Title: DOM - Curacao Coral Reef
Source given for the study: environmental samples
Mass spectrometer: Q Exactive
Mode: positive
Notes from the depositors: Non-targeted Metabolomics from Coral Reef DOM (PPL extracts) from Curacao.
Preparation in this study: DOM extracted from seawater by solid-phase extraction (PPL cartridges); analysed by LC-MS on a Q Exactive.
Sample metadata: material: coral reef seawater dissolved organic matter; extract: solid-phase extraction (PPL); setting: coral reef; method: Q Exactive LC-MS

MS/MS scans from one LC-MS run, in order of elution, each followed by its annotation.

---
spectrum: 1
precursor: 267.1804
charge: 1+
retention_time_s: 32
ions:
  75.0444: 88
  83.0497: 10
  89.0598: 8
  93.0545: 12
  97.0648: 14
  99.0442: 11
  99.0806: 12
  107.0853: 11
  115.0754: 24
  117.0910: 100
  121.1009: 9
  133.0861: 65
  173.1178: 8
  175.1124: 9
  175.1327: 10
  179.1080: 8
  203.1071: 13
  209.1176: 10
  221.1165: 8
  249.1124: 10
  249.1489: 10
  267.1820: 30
Likely formula C12H26O6 ([M+H]+, ion C12H27O6+). Likely class: Glycerolipids.
Structure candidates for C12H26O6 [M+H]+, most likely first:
- CC(CO)OCC(C)OCC(C)OCC(O)CO, p=0.09
- 3-[2-[2-(2-hydroxypropoxy)propoxy]propoxy]propane-1,2-diol, CC(O)COC(C)COC(C)COCC(O)CO, p=0.09
- CC(O)COCC(C)OCC(C)OCC(O)CO (in silico), p=0.04
- something else, p=0.78

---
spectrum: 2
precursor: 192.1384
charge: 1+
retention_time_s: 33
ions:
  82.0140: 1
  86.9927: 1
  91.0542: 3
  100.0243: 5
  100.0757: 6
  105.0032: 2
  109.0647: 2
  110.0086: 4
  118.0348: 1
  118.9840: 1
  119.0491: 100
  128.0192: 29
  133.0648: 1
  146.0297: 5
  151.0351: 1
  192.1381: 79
The ion is C12H18NO+. Likely class: Benzene and substituted derivatives.

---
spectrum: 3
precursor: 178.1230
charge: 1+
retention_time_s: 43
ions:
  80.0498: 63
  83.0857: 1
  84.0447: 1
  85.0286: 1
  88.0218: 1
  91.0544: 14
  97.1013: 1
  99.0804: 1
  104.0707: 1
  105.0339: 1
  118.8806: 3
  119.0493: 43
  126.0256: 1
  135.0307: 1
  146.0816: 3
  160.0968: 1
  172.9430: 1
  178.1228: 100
The ion is C11H16NO+.

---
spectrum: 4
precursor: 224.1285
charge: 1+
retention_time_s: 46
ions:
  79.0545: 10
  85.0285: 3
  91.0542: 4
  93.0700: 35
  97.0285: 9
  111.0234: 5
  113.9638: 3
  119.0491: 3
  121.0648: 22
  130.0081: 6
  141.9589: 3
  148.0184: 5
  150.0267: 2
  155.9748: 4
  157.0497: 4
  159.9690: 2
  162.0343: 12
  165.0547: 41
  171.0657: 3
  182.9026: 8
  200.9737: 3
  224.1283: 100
The ion is C12H18NO3+.

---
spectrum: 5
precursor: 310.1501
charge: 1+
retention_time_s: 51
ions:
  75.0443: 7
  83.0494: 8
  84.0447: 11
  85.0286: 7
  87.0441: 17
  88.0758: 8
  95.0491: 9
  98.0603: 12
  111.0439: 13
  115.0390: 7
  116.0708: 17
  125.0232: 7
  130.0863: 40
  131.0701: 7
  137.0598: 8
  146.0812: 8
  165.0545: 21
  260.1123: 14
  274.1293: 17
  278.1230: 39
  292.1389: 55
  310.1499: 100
The ion is C12H24NO8+.

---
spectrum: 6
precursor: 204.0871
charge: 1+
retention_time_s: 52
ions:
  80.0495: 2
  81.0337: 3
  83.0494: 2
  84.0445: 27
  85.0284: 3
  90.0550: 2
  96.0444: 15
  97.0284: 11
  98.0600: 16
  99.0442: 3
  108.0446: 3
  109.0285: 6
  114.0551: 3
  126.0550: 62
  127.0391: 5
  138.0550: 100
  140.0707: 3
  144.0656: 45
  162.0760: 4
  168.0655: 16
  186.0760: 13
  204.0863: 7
The ion is C8H14NO5+. Likely class: Organooxygen compounds. May be an in-source fragment.

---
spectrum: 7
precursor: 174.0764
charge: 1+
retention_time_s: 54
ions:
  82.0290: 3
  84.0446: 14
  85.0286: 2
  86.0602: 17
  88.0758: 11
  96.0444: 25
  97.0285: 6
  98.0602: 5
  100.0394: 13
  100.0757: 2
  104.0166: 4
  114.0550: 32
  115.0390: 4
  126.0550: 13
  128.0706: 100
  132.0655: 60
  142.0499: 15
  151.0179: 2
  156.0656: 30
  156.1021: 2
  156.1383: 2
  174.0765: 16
Likely formula C7H11NO4 ([M+H]+, ion C7H12NO4+).

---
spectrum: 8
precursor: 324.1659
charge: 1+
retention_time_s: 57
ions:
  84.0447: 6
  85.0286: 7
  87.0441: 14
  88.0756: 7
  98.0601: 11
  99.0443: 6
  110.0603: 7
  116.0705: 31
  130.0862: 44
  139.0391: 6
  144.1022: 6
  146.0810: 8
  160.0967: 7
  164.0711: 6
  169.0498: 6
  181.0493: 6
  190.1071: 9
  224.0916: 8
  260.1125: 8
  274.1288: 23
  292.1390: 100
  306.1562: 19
The ion is C13H26NO8+. Likely class: Organooxygen compounds.

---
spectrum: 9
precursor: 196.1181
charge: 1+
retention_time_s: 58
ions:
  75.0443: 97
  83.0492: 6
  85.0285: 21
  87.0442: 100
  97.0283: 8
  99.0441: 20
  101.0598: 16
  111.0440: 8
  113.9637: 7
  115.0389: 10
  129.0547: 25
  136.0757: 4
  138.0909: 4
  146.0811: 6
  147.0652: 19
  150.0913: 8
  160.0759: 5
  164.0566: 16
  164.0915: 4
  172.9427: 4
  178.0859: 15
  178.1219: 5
Likely formula C7H14O5 ([M+NH4]+, ion C7H18NO5+). Likely class: Organooxygen compounds.
Structure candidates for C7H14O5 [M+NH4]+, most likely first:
- 2-(dimethoxymethyl)oxolane-3,4-diol, COC(OC)C1OCC(O)C1O, p=0.04
- 5-(hydroxymethyl)-2,4-dimethoxyoxolan-3-ol, COC1OC(CO)C(OC)C1O, p=0.03
- 2-(hydroxymethyl)-4,5-dimethoxyoxolan-3-ol, COC1OC(CO)C(O)C1OC, p=0.03
- something else, p=0.90

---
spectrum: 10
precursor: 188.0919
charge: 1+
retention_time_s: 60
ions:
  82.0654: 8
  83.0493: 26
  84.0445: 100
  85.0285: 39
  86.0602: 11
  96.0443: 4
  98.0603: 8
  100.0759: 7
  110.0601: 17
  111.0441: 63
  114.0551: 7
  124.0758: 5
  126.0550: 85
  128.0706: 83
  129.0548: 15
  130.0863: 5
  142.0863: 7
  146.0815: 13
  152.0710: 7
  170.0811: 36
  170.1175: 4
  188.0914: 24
The ion is C8H14NO4+. Likely class: Organooxygen compounds.

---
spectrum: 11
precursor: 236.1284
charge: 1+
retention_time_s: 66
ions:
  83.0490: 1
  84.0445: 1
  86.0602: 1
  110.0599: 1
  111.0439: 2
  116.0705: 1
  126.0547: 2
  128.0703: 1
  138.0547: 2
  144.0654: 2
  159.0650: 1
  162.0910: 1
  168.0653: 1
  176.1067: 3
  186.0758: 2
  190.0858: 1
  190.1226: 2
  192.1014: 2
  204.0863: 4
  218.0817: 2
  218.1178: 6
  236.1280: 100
The ion is C13H18NO3+.

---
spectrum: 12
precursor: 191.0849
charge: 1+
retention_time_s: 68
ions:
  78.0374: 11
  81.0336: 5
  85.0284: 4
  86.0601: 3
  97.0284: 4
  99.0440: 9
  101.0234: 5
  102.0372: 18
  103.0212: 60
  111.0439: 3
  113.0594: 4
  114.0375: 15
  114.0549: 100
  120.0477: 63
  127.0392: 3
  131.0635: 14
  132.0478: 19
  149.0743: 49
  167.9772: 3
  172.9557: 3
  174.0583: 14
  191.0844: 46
Likely formula C7H14N2O2S ([M+H]+, ion C7H15N2O2S+). Likely class: Carboxylic acids and derivatives.
Structure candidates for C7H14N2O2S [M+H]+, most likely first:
- S-[2-(3-aminopropanoylamino)ethyl] ethanethioate, CC(=O)SCCNC(=O)CCN, p=0.38
- CC(=O)NCCC(=O)SCCN (in silico), p=0.04
- something else, p=0.58

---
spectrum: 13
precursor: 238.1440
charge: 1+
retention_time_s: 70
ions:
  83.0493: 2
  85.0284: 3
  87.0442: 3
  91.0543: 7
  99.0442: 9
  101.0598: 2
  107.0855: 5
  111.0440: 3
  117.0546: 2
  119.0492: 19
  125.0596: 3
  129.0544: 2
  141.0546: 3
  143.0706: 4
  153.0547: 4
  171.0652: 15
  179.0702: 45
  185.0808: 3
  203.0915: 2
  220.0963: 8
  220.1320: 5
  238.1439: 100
The ion is C13H20NO3+.

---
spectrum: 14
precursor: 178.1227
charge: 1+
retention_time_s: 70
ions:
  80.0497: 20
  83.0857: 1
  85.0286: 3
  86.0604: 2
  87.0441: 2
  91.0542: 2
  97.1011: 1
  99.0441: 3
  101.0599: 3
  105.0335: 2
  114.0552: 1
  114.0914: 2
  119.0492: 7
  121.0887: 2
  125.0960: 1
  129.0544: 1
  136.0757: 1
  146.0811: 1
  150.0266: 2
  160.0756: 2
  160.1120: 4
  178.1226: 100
The ion is C11H16NO+.

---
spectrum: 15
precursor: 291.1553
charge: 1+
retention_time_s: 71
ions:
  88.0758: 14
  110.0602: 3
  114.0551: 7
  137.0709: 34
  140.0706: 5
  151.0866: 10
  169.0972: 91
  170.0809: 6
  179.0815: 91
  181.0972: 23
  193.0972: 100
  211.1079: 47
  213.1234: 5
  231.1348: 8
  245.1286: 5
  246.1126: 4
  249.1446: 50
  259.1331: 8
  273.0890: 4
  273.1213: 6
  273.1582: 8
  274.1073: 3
Likely formula C12H22N2O6 ([M+H]+, ion C12H23N2O6+).

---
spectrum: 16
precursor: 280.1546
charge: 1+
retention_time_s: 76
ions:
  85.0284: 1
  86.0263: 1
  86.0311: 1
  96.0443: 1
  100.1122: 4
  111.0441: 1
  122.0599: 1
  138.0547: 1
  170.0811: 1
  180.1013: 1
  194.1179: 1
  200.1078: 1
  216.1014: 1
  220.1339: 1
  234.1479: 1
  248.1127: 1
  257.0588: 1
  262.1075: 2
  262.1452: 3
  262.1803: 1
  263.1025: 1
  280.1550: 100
The ion is C15H22NO4+.

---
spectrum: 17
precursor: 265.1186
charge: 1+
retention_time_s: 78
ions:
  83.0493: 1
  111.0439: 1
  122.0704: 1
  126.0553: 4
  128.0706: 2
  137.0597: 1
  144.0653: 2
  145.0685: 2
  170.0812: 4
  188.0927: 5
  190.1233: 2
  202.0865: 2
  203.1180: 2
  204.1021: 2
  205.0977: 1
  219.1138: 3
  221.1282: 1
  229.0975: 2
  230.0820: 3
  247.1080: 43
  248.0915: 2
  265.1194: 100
The ion is C13H17N2O4+.

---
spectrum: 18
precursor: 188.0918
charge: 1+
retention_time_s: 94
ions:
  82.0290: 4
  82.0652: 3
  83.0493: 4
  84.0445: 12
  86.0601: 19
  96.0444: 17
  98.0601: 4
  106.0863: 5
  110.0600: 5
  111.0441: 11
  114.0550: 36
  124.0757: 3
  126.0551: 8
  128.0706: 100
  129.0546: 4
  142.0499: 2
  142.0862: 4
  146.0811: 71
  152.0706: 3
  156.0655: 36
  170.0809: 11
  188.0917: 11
The ion is C8H14NO4+. Likely class: Organooxygen compounds.

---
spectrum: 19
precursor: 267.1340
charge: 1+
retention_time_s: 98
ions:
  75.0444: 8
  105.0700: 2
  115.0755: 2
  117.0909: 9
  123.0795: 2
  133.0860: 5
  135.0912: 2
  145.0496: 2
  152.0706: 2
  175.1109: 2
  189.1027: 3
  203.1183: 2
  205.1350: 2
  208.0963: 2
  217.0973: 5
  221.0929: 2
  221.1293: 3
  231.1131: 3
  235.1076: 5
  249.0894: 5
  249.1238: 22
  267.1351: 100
Tentative composition C13H19N2O4+.
Structure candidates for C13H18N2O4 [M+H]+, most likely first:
- COc1cc(OC)nc(C2CCCCC2C(=O)O)n1, p=0.19
- something else, p=0.81

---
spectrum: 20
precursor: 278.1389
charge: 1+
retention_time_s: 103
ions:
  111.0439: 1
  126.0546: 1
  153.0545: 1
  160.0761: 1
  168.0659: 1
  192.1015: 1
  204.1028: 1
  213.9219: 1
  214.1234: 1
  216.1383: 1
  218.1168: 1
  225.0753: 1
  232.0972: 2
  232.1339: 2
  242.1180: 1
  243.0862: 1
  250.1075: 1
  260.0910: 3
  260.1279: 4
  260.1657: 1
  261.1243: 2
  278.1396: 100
The ion is C15H20NO4+.

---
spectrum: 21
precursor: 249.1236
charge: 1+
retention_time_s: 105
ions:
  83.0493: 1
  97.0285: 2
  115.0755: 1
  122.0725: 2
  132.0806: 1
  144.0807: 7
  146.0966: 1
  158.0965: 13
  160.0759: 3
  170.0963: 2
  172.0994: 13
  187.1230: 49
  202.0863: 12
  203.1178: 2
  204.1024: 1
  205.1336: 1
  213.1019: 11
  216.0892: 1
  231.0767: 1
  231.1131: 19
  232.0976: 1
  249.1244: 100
Likely formula C13H16N2O3 ([M+H]+, ion C13H17N2O3+).

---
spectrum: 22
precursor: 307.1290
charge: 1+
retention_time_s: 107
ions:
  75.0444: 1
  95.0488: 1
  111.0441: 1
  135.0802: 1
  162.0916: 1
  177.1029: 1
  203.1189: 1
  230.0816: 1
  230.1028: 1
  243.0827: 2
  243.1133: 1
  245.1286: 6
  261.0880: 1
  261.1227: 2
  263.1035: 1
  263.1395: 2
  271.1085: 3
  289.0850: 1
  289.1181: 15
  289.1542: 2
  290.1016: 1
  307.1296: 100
The ion is C15H19N2O5+.

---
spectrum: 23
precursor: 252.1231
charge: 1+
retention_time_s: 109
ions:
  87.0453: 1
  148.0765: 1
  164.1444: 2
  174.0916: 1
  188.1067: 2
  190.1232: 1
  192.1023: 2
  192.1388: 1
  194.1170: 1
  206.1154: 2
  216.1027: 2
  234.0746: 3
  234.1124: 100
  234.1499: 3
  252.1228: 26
Likely formula C13H17NO4 ([M+H]+, ion C13H18NO4+).

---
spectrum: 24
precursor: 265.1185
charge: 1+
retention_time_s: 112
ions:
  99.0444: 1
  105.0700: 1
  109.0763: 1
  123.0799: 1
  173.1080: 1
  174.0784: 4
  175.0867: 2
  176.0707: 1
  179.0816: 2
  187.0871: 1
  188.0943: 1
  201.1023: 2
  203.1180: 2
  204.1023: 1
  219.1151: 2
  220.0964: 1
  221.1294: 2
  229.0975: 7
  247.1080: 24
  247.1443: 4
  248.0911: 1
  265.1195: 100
The ion is C13H17N2O4+.

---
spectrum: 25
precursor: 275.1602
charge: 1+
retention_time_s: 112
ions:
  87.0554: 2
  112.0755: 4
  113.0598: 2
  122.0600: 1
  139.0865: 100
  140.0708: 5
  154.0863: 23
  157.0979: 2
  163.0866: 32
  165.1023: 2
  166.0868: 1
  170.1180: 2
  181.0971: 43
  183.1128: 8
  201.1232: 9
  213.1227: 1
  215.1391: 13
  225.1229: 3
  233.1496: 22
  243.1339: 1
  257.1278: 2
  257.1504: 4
The ion is C12H23N2O5+.
